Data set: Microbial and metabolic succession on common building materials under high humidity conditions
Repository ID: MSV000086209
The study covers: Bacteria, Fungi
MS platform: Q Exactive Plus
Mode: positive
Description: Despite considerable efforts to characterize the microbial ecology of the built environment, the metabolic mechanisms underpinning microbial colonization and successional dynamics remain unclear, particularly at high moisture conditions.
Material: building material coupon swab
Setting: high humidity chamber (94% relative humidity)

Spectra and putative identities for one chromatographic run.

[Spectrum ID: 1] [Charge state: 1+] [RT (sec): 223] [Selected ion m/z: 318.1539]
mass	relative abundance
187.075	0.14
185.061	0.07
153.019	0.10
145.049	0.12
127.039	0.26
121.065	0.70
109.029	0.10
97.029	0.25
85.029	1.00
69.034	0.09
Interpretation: [M+NH4]+ of Salidroside (C14H20O7); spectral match. OCC1OC(OCCc2ccc(O)cc2)C(O)C(O)C1O The isomer 2-[4-(2-hydroxyethyl)phenoxy]-6-(hydroxymethyl)oxane-3,4,5-triol (OCCc1ccc(OC2OC(CO)C(O)C(O)C2O)cc1) fits about as well. Compound class: Organooxygen compounds.
Annotated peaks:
69.034 C4H5O+
85.029 C4H5O2+
97.029 C5H5O2+
109.029 C6H5O2+
121.065 C8H9O+
127.039 C6H7O3+
145.049 C6H9O4+
187.075 C12H11O2+

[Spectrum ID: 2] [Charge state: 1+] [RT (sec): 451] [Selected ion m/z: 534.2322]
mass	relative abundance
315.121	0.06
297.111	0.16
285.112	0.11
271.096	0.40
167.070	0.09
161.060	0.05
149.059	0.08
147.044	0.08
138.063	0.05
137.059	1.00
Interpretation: Ion C27H36NO10+, likely [M+NH4]+ of C27H32O10; structure open. Likely class: Dibenzylbutane lignans.
Structure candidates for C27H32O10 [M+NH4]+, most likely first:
COc1cc(C(O)C(CO)Oc2ccc(C(O)C(CO)c3ccc(O)c(OC)c3)cc2OC)ccc1O, p=0.44
COc1cc(C(O)C(CO)Oc2ccc(C(O)C(CO)Oc3ccccc3OC)cc2OC)ccc1O, p=0.06
none of these, p=0.50
Annotated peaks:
137.059 C8H9O2+
147.044 C9H7O2+
149.059 C9H9O2+
161.060 C10H9O2+
167.070 C9H11O3+
271.096 C16H15O4+
285.112 C17H17O4+
297.111 C18H17O4+
315.121 C18H19O5+

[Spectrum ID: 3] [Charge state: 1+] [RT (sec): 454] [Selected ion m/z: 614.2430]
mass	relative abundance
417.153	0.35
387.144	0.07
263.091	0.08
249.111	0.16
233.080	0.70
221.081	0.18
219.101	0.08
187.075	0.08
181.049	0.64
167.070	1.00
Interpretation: Ion C28H40NO14+, likely [M+NH4]+ of C28H36O14; structure open. Likely class: Lignan glycosides.
Annotated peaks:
167.070 C9H11O3+
181.049 C9H9O4+
187.075 C12H11O2+
219.101 C13H15O3+
221.081 C12H13O4+
233.080 C13H13O4+
249.111 C14H17O4+
263.091 C14H15O5+
387.144 C21H23O7+
417.153 C22H25O8+

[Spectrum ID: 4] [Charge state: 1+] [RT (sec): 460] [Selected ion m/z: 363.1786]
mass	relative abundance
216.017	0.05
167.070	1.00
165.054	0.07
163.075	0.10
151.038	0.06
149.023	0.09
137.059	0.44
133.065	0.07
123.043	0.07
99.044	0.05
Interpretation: Ion C20H27O6+, likely [M+H]+ of C20H26O6; structure open.
Structure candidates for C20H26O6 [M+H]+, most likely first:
Secoisolariciresinol, COc1cc(CC(CO)C(CO)Cc2ccc(O)c(OC)c2)ccc1O, p=0.17
Ligraminol E, COc1cc(CC(CO)Oc2ccc(CCCO)cc2OC)ccc1O, p=0.06
none of these, p=0.77
Annotated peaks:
99.044 C5H7O2+
123.043 C7H7O2+
133.065 C9H9O+
137.059 C8H9O2+
149.023 C8H5O3+
151.038 C8H7O3+
163.075 C10H11O2+
165.054 C9H9O3+
167.070 C9H11O3+

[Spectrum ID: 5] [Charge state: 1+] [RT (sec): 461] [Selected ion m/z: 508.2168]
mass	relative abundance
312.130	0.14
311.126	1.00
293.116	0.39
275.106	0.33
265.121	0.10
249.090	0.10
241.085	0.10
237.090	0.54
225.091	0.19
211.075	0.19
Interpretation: Ion C25H34NO10+, likely [M+NH4]+ of C25H30O10; structure open. Likely class: Diarylheptanoids.
Annotated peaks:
211.075 C14H11O2+
225.091 C15H13O2+
237.090 C16H13O2+
241.085 C15H13O3+
249.090 C17H13O2+
265.121 C18H17O2+
275.106 C19H15O2+
311.126 C19H19O4+

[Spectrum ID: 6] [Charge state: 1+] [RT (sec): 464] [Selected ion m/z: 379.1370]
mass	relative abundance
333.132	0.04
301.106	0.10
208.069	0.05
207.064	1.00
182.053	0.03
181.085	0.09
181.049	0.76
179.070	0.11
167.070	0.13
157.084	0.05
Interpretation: Ion C19H23O8+, likely [M+H]+ of C19H22O8; structure open.
Structure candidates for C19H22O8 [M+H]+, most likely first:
COc1cc(C(=O)C(CO)c2cc(OC)c(O)c(OC)c2)cc(OC)c1O, p=0.18
COc1cc(C(=O)C(CO)Oc2c(OC)cccc2OC)cc(OC)c1O, p=0.07
none of these, p=0.75
Annotated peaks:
167.070 C9H11O3+
179.070 C10H11O3+
181.049 C9H9O4+
181.085 C10H13O3+
207.064 C11H11O4+
301.106 C17H17O5+

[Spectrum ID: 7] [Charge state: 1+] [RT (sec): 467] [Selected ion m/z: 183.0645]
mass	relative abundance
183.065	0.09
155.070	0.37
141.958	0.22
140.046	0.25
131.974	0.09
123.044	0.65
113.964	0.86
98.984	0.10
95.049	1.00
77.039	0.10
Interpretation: Ion C9H11O4+, likely [M+H]+ of C9H10O4; structure open. Likely class: Phenols.
Structure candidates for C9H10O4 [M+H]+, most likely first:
Syringaldehyde, COc1cc(C=O)cc(OC)c1O, p=0.38
none of these, p=0.62
Annotated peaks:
77.039 C6H5+
95.049 C6H7O+
123.044 C7H7O2+
140.046 C7H8O3+•
155.070 C8H11O3+
183.065 C9H11O4+ precursor

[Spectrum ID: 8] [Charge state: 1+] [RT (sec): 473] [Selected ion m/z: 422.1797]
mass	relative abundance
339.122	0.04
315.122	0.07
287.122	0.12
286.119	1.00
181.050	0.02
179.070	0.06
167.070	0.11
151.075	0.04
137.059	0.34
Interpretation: Ion C21H28NO8+, likely [M+NH4]+ of C21H24O8; structure open.
Annotated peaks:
137.059 C8H9O2+
167.070 C9H11O3+
179.070 C10H11O3+
286.119 C17H18O4+•
315.122 C18H19O5+
339.122 C20H19O5+

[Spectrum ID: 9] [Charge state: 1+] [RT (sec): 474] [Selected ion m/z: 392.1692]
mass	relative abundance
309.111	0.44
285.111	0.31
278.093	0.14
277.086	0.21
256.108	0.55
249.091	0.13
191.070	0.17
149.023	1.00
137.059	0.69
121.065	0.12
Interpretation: Ion C20H26NO7+, likely [M+NH4]+ of C20H22O7; structure open.
Annotated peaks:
121.065 C8H9O+
137.059 C8H9O2+
149.023 C8H5O3+
191.070 C11H11O3+
249.091 C17H13O2+
256.108 C16H16O3+•
277.086 C18H13O3+
278.093 C18H14O3+•
285.111 C17H17O4+
309.111 C19H17O4+

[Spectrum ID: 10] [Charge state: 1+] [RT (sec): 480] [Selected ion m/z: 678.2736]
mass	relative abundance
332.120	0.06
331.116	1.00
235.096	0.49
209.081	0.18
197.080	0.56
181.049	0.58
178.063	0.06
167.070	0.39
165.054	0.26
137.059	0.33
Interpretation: Ion C33H44NO14+, likely [M+NH4]+ of C33H40O14; structure open. Likely class: Furanoid lignans.
Annotated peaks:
137.059 C8H9O2+
165.054 C9H9O3+
167.070 C9H11O3+
181.049 C9H9O4+
197.080 C10H13O4+
209.081 C11H13O4+
235.096 C13H15O4+
331.116 C18H19O6+

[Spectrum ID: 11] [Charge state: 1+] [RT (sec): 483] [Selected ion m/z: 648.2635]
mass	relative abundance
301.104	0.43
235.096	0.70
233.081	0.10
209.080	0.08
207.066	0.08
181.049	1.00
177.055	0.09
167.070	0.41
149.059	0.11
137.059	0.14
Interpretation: Ion C32H42NO13+, likely [M+NH4]+ of C32H38O13; structure open. Likely class: Furanoid lignans.
Annotated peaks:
137.059 C8H9O2+
149.059 C9H9O2+
167.070 C9H11O3+
177.055 C10H9O3+
181.049 C9H9O4+
207.066 C11H11O4+
209.080 C11H13O4+
233.081 C13H13O4+
235.096 C13H15O4+

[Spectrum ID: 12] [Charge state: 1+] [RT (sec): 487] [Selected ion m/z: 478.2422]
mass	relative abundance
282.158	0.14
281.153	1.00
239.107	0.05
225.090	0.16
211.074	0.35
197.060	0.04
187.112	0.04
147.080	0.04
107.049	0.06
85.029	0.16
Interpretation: Ion C25H36NO8+, likely [M+NH4]+ of C25H32O8; structure open.
Annotated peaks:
85.029 C4H5O2+
107.049 C7H7O+
147.080 C10H11O+
197.060 C13H9O2+
211.074 C14H11O2+
225.090 C15H13O2+
239.107 C16H15O2+
281.153 C19H21O2+

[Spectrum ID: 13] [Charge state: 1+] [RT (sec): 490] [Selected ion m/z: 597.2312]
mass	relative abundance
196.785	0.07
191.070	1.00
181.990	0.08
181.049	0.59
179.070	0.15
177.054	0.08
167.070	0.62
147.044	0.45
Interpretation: Composition C32H37O11+; not identified further.
Annotated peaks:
147.044 C9H7O2+
167.070 C9H11O3+
177.054 C10H9O3+
179.070 C10H11O3+
181.049 C9H9O4+
191.070 C11H11O3+

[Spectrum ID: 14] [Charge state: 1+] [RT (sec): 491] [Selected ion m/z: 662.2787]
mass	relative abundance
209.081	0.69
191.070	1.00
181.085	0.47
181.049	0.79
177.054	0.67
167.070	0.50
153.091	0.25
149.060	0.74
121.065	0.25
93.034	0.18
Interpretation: Ion C33H44NO13+, likely [M+NH4]+ of C33H40O13; structure open.
Annotated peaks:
93.034 C6H5O+
121.065 C8H9O+
149.060 C9H9O2+
153.091 C9H13O2+
167.070 C9H11O3+
177.054 C10H9O3+
181.049 C9H9O4+
181.085 C10H13O3+
191.070 C11H11O3+
209.081 C11H13O4+

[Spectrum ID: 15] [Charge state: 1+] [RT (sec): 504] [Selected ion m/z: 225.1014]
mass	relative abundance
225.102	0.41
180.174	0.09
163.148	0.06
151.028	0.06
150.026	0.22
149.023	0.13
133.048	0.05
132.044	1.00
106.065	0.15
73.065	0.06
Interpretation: Composition C14H13N2O+; not identified further.
Annotated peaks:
106.065 C7H8N+
132.044 C8H6NO+
225.102 C14H13N2O+ precursor

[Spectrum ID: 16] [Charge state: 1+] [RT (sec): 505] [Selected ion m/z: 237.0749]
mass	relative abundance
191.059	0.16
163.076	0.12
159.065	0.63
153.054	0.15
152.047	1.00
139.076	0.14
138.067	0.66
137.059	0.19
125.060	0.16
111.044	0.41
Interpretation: Composition C12H13O5+; not identified further.
Annotated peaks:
111.044 C6H7O2+
125.060 C7H9O2+
137.059 C8H9O2+
138.067 C8H10O2+•
139.076 C8H11O2+
152.047 C8H8O3+•
153.054 C8H9O3+
163.076 C10H11O2+

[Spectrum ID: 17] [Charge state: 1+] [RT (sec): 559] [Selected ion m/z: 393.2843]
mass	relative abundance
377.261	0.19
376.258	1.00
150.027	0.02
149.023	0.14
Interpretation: Tentative composition C21H37N4O3+.
Structure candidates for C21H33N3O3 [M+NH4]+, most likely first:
CC(C)(C)C(=O)Nc1cc(NC(=O)C(C)(C)C)cc(NC(=O)C(C)(C)C)c1, p=0.25
none of these, p=0.75
Annotated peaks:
149.023 C8H5O3+
376.258 C21H34N3O3+

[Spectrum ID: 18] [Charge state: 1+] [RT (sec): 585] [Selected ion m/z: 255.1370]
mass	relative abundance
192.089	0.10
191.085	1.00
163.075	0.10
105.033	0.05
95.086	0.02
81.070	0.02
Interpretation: Tentative composition C17H19O2+.
Annotated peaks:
105.033 C7H5O+
163.075 C10H11O2+
191.085 C15H11+

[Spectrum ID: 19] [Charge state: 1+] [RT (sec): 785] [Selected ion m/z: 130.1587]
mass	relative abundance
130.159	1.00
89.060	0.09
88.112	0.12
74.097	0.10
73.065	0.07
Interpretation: Composition C8H20N+; not identified further. Likely class: Organonitrogen compounds.
Annotated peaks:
74.097 C4H12N+
88.112 C5H14N+
130.159 C8H20N+ precursor
